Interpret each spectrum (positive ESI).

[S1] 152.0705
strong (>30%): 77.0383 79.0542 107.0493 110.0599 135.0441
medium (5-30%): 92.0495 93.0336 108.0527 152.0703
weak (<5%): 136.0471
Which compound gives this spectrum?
Composition C8H10NO2+; not identified further. It comes off at 1.3 min.
Annotated peaks: m/z 152.0703 C8H10NO2+ precursor; m/z 135.0441 C8H7O2+ (loss of NH3); m/z 110.0599 C6H8NO+ (loss of C2H2O); m/z 107.0493 C7H7O+ (loss of CH3NO); m/z 93.0336 C6H5O+ (loss of C2H5NO); m/z 92.0495 C6H6N+ (loss of C2H4O2); m/z 79.0542 C6H7+ (loss of C2H3NO2); m/z 77.0383 C6H5+ (loss of C2H5NO2)

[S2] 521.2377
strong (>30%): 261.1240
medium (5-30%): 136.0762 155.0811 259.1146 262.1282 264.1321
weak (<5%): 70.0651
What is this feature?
Composition C28H33N4O6+; not identified further. Likely class: Carboxylic acids and derivatives. It comes off at 1.3 min.
Annotated peaks: m/z 261.1240 C14H17N2O3+; m/z 155.0811 C7H11N2O2+; m/z 136.0762 C8H10NO+; m/z 70.0651 C4H8N+

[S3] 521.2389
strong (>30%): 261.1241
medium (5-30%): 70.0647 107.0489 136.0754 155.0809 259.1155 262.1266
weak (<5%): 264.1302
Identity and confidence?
Composition C28H33N4O6+; not identified further. Likely class: Carboxylic acids and derivatives. It comes off at 1.4 min.
Annotated peaks: m/z 261.1241 C14H17N2O3+; m/z 155.0809 C7H11N2O2+; m/z 136.0754 C8H10NO+; m/z 107.0489 C7H7O+; m/z 70.0647 C4H8N+

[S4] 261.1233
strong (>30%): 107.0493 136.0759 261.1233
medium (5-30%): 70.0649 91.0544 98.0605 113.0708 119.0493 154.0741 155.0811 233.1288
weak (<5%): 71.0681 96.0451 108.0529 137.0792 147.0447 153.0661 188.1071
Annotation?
Neutral formula C14H16N2O3 ([M+H]+); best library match cyclo(tyrosyl-prolyl), SMILES O=C1C(Cc2ccc(O)cc2)N=C(O)C2CCCN12. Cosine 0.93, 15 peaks. It comes off at 1.5 min.
Annotated peaks: m/z 261.1233 C14H17N2O3+ precursor; m/z 233.1288 C13H17N2O2+ (loss of CO); m/z 188.1071 C12H14NO+ (loss of C2H3NO2); m/z 155.0811 C7H11N2O2+; m/z 154.0741 C7H10N2O2+•; m/z 153.0661 C7H9N2O2+; m/z 147.0447 C9H7O2+; m/z 136.0759 C8H10NO+ tyrosine immonium; m/z 119.0493 C8H7O+; m/z 113.0708 C5H9N2O+; m/z 107.0493 C7H7O+ hydroxybenzyl; m/z 98.0605 C5H8NO+; m/z 91.0544 C7H7+ benzyl/tropylium; m/z 70.0649 C4H8N+ pyrrolinium (proline/pyrrolidine immonium)

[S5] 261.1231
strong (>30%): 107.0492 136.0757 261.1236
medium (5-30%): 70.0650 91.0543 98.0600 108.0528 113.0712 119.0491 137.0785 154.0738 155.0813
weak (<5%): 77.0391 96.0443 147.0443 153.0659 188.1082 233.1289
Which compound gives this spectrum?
[M+H]+ of cyclo(tyrosyl-prolyl) (C14H16N2O3); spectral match. O=C1C(Cc2ccc(O)cc2)N=C(O)C2CCCN12. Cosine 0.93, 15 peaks. It comes off at 1.5 min.
Annotated peaks: m/z 261.1236 C14H17N2O3+ precursor; m/z 233.1289 C13H17N2O2+ (loss of CO); m/z 155.0813 C7H11N2O2+; m/z 154.0738 C7H10N2O2+•; m/z 153.0659 C7H9N2O2+; m/z 147.0443 C9H7O2+; m/z 136.0757 C8H10NO+ tyrosine immonium; m/z 119.0491 C8H7O+; m/z 113.0712 C5H9N2O+; m/z 107.0492 C7H7O+ hydroxybenzyl; m/z 98.0600 C5H8NO+; m/z 91.0543 C7H7+ benzyl/tropylium; m/z 70.0650 C4H8N+ pyrrolinium (proline/pyrrolidine immonium)

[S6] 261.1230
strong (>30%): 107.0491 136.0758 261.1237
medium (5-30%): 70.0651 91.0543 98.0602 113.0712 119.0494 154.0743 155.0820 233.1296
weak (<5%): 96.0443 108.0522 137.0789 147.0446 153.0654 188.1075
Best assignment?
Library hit: cyclo(tyrosyl-prolyl); C14H16N2O3; [M+H]+; C1(=O)C(Cc2ccc(O)cc2)N=C(O)C2CCCN12. A positional isomer or stereoisomer could give the same spectrum. Belongs to Organic acids and derivatives > Carboxylic acids and derivatives. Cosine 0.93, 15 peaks. It comes off at 1.6 min.
Annotated peaks: m/z 261.1237 C14H17N2O3+ precursor; m/z 233.1296 C13H17N2O2+ (loss of CO); m/z 188.1075 C12H14NO+ (loss of C2H3NO2); m/z 155.0820 C7H11N2O2+; m/z 154.0743 C7H10N2O2+•; m/z 153.0654 C7H9N2O2+; m/z 147.0446 C9H7O2+; m/z 136.0758 C8H10NO+ tyrosine immonium; m/z 119.0494 C8H7O+; m/z 113.0712 C5H9N2O+; m/z 107.0491 C7H7O+ hydroxybenzyl; m/z 98.0602 C5H8NO+; m/z 91.0543 C7H7+ benzyl/tropylium; m/z 70.0651 C4H8N+ pyrrolinium (proline/pyrrolidine immonium)

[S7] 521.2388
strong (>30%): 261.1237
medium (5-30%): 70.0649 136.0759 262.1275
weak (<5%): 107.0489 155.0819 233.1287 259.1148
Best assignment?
Composition C28H33N4O6+; not identified further. It comes off at 1.6 min.
Annotated peaks: m/z 261.1237 C14H17N2O3+; m/z 155.0819 C7H11N2O2+; m/z 136.0759 C8H10NO+; m/z 107.0489 C7H7O+; m/z 70.0649 C4H8N+

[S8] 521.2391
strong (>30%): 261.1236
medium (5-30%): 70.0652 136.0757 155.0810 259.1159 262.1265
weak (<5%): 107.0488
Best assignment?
Composition C28H33N4O6+; not identified further. It comes off at 1.6 min.
Annotated peaks: m/z 261.1236 C14H17N2O3+; m/z 155.0810 C7H11N2O2+; m/z 136.0757 C8H10NO+; m/z 107.0488 C7H7O+; m/z 70.0652 C4H8N+

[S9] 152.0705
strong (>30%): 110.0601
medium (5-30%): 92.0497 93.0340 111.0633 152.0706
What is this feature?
Ion C8H10NO2+, likely [M+H]+ of C8H9NO2; structure open. It comes off at 1.6 min.
Annotated peaks: m/z 152.0706 C8H10NO2+ precursor; m/z 110.0601 C6H8NO+ (loss of C2H2O); m/z 93.0340 C6H5O+ (loss of C2H5NO); m/z 92.0497 C6H6N+ (loss of C2H4O2)
Chance of each structure for C8H9NO2 [M+H]+: 0.43 Acetaminophen, CC(=O)Nc1ccc(O)cc1; 0.18 2-Acetamidophenol, CC(=O)Nc1ccccc1O; 0.39 other

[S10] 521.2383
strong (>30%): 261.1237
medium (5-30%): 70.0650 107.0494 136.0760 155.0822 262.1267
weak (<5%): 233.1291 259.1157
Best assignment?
Composition C28H33N4O6+; not identified further. Likely class: Carboxylic acids and derivatives. It comes off at 1.6 min.
Annotated peaks: m/z 261.1237 C14H17N2O3+; m/z 155.0822 C7H11N2O2+; m/z 136.0760 C8H10NO+; m/z 107.0494 C7H7O+; m/z 70.0650 C4H8N+

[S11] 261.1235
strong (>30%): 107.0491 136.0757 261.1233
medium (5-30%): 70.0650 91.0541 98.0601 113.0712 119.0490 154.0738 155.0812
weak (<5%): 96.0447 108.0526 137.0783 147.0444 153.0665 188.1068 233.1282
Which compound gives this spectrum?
cyclo(tyrosyl-prolyl), C14H16N2O3, [M+H]+, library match (level 2). SMILES O=C1C(Cc2ccc(O)cc2)N=C(O)C2CCCN12. Compound class: Carboxylic acids and derivatives. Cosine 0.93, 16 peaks. It comes off at 1.8 min.
Annotated peaks: m/z 261.1233 C14H17N2O3+ precursor; m/z 233.1282 C13H17N2O2+ (loss of CO); m/z 188.1068 C12H14NO+ (loss of C2H3NO2); m/z 155.0812 C7H11N2O2+; m/z 154.0738 C7H10N2O2+•; m/z 153.0665 C7H9N2O2+; m/z 147.0444 C9H7O2+; m/z 136.0757 C8H10NO+ tyrosine immonium; m/z 119.0490 C8H7O+; m/z 113.0712 C5H9N2O+; m/z 107.0491 C7H7O+ hydroxybenzyl; m/z 98.0601 C5H8NO+; m/z 91.0541 C7H7+ benzyl/tropylium; m/z 70.0650 C4H8N+ pyrrolinium (proline/pyrrolidine immonium)

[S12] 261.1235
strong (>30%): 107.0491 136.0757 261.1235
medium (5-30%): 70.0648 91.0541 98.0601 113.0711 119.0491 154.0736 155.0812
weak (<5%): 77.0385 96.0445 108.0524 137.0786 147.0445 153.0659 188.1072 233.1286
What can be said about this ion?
cyclo(tyrosyl-prolyl), C14H16N2O3, [M+H]+, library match (level 2). SMILES O=C1C(Cc2ccc(O)cc2)N=C(O)C2CCCN12. Class: Carboxylic acids and derivatives. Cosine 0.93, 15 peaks. It comes off at 1.8 min.
Annotated peaks: m/z 261.1235 C14H17N2O3+ precursor; m/z 233.1286 C13H17N2O2+ (loss of CO); m/z 188.1072 C12H14NO+ (loss of C2H3NO2); m/z 155.0812 C7H11N2O2+; m/z 154.0736 C7H10N2O2+•; m/z 153.0659 C7H9N2O2+; m/z 147.0445 C9H7O2+; m/z 136.0757 C8H10NO+ tyrosine immonium; m/z 119.0491 C8H7O+; m/z 113.0711 C5H9N2O+; m/z 107.0491 C7H7O+ hydroxybenzyl; m/z 98.0601 C5H8NO+; m/z 91.0541 C7H7+ benzyl/tropylium; m/z 70.0648 C4H8N+ pyrrolinium (proline/pyrrolidine immonium)

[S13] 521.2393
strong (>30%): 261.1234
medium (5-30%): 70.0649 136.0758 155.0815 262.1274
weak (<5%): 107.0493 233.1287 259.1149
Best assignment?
Composition C28H33N4O6+; not identified further. Likely class: Carboxylic acids and derivatives. It comes off at 1.8 min.
Annotated peaks: m/z 261.1234 C14H17N2O3+; m/z 155.0815 C7H11N2O2+; m/z 136.0758 C8H10NO+; m/z 107.0493 C7H7O+; m/z 70.0649 C4H8N+

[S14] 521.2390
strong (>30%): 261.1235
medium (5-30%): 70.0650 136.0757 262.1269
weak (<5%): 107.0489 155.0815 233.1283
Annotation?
Composition C28H33N4O6+; not identified further. Likely class: Carboxylic acids and derivatives. It comes off at 1.8 min.
Annotated peaks: m/z 261.1235 C14H17N2O3+; m/z 155.0815 C7H11N2O2+; m/z 136.0757 C8H10NO+; m/z 70.0650 C4H8N+

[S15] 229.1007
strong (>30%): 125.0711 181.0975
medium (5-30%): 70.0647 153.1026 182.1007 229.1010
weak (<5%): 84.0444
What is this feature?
Composition C10H17N2O2S+; not identified further. It comes off at 1.8 min.
Annotated peaks: m/z 229.1010 C10H17N2O2S+ precursor; m/z 181.0975 C9H13N2O2+ (loss of CH4S); m/z 153.1026 C8H13N2O+ (loss of C2H4OS); m/z 125.0711 C6H9N2O+; m/z 84.0444 C4H6NO+; m/z 70.0647 C4H8N+

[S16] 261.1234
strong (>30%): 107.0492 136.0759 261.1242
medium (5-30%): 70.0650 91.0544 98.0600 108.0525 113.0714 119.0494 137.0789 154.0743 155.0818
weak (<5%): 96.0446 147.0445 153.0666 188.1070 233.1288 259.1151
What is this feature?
Level 2: cyclo(tyrosyl-prolyl) | C14H16N2O3 | [M+H]+ | C1(O)=NC(Cc2ccc(O)cc2)C(=O)N2CCCC12. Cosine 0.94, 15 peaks. It comes off at 2.0 min.
Annotated peaks: m/z 261.1242 C14H17N2O3+ precursor; m/z 233.1288 C13H17N2O2+ (loss of CO); m/z 188.1070 C12H14NO+ (loss of C2H3NO2); m/z 155.0818 C7H11N2O2+; m/z 154.0743 C7H10N2O2+•; m/z 153.0666 C7H9N2O2+; m/z 147.0445 C9H7O2+; m/z 136.0759 C8H10NO+ tyrosine immonium; m/z 119.0494 C8H7O+; m/z 113.0714 C5H9N2O+; m/z 107.0492 C7H7O+ hydroxybenzyl; m/z 98.0600 C5H8NO+; m/z 91.0544 C7H7+ benzyl/tropylium; m/z 70.0650 C4H8N+ pyrrolinium (proline/pyrrolidine immonium)

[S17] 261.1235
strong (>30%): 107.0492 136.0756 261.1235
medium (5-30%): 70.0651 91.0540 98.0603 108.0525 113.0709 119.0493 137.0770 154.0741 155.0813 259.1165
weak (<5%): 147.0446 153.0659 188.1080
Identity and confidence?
[M+H]+, C14H16N2O3, O=C1C(Cc2ccc(O)cc2)N=C(O)C2CCCN12, cyclo(tyrosyl-prolyl) [level 2]. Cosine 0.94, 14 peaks. It comes off at 2.0 min.
Annotated peaks: m/z 188.1080 C12H14NO+ (loss of C2H3NO2); m/z 155.0813 C7H11N2O2+; m/z 154.0741 C7H10N2O2+•; m/z 153.0659 C7H9N2O2+; m/z 147.0446 C9H7O2+; m/z 136.0756 C8H10NO+ tyrosine immonium; m/z 119.0493 C8H7O+; m/z 113.0709 C5H9N2O+; m/z 107.0492 C7H7O+ hydroxybenzyl; m/z 98.0603 C5H8NO+; m/z 91.0540 C7H7+ benzyl/tropylium; m/z 70.0651 C4H8N+ pyrrolinium (proline/pyrrolidine immonium)

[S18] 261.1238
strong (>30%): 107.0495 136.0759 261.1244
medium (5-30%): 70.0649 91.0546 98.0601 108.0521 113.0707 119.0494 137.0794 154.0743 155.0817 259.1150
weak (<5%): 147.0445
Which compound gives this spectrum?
Neutral formula C14H16N2O3 ([M+H]+); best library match cyclo(tyrosyl-prolyl), SMILES C1CCC2C(O)=NC(Cc3ccc(O)cc3)C(=O)N12. Compound class: Organic acids and derivatives > Carboxylic acids and derivatives. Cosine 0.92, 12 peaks. It comes off at 2.1 min.
Annotated peaks: m/z 261.1244 C14H17N2O3+ precursor; m/z 155.0817 C7H11N2O2+; m/z 154.0743 C7H10N2O2+•; m/z 147.0445 C9H7O2+; m/z 136.0759 C8H10NO+ tyrosine immonium; m/z 119.0494 C8H7O+; m/z 113.0707 C5H9N2O+; m/z 107.0495 C7H7O+ hydroxybenzyl; m/z 98.0601 C5H8NO+; m/z 91.0546 C7H7+ benzyl/tropylium; m/z 70.0649 C4H8N+ pyrrolinium (proline/pyrrolidine immonium)

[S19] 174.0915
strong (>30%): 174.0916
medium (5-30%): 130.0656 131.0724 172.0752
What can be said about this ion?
Composition C11H12NO+; not identified further. It comes off at 2.7 min.
Annotated peaks: m/z 174.0916 C11H12NO+ precursor; m/z 131.0724 C9H9N+•; m/z 130.0656 C9H8N+ (loss of C2H4O)

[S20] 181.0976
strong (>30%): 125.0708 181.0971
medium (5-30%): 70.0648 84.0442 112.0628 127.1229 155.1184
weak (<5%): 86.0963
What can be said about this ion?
Composition C9H13N2O2+; not identified further. It comes off at 2.7 min.
Annotated peaks: m/z 181.0971 C9H13N2O2+ precursor; m/z 125.0708 C6H9N2O+ (loss of C3H4O); m/z 84.0442 C4H6NO+ (loss of C5H7NO); m/z 70.0648 C4H8N+

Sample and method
Organism or sample type: Burkholderia
Acquired on: impact
Sample metadata: strain: Burkholderia ambifaria H14274; extract: ethyl acetate; time: 48 h; treatment: untreated control; medium: LB
Study: Burkholderia trimethoprim LB
Repository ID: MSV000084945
